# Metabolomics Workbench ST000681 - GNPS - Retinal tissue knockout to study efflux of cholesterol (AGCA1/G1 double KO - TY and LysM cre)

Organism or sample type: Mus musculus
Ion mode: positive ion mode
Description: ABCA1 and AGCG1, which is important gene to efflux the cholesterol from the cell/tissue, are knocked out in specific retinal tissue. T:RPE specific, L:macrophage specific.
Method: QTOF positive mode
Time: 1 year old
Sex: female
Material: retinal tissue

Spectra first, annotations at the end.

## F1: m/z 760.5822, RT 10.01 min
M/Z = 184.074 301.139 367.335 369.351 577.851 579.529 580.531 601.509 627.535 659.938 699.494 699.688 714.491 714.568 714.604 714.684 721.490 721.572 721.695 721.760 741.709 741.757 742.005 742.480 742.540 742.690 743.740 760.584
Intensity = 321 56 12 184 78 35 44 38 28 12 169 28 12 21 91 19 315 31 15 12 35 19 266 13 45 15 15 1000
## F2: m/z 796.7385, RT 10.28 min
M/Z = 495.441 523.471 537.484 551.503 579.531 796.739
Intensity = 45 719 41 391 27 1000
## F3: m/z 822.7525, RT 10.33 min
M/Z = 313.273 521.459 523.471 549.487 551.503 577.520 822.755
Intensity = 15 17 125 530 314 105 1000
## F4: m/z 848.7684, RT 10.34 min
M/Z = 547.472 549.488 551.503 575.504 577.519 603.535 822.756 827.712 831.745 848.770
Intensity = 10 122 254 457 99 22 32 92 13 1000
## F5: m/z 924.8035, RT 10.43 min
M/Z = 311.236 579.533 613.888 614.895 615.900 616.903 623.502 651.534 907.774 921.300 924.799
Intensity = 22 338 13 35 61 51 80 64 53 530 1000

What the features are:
F1 (760.5822): Lipid: PC 34:1 (C42H82NO8P, [M+H]+). Sum composition; the individual chains are not resolved.
Peak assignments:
  184.074 C5H15NO4P+
  301.139 C11H26O7P+
  369.351 C27H45+
  580.531 C36H70NO4+ (C6H13O4P lost)
  627.535 C41H71O4+ (CH12NO4P lost)
  721.572 C40H82O8P+ (C2HN lost)
  760.584 C42H83NO8P+ precursor
F2 (796.7385): triacylglycerol; TG 46:0; C49H94O6; [M+NH4]+.
Peak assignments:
  495.441 C31H59O4+
  523.471 C33H63O4+
  537.484 C34H65O4+
  551.503 C35H67O4+
  796.739 C49H98NO6+ precursor
F3 (822.7525): [M+NH4]+ of TG 48:1, C51H96O6 (rule-based lipid annotation). Sum composition; the individual chains are not resolved.
Peak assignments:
  523.471 C33H63O4+
  549.487 C35H65O4+
  551.503 C35H67O4+
  577.520 C37H69O4+
  822.755 C51H100NO6+ precursor
F4 (848.7684): Lipid: TG 50:2 (C53H98O6, [M+NH4]+).
Peak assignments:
  549.488 C35H65O4+
  551.503 C35H67O4+
  575.504 C37H67O4+
  577.519 C37H69O4+
  603.535 C39H71O4+
  822.756 C51H100NO6+ (C2H2 lost)
  848.770 C53H102NO6+ precursor
F5 (924.8035): Lipid: TG 56:6 (C59H102O6, [M+NH4]+).
Peak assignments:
  311.236 C22H31O+
  579.533 C37H71O4+
  623.502 C41H67O4+
  651.534 C43H71O4+
  907.774 C59H103O6+ (NH3 lost)
  924.799 C59H106NO6+ precursor
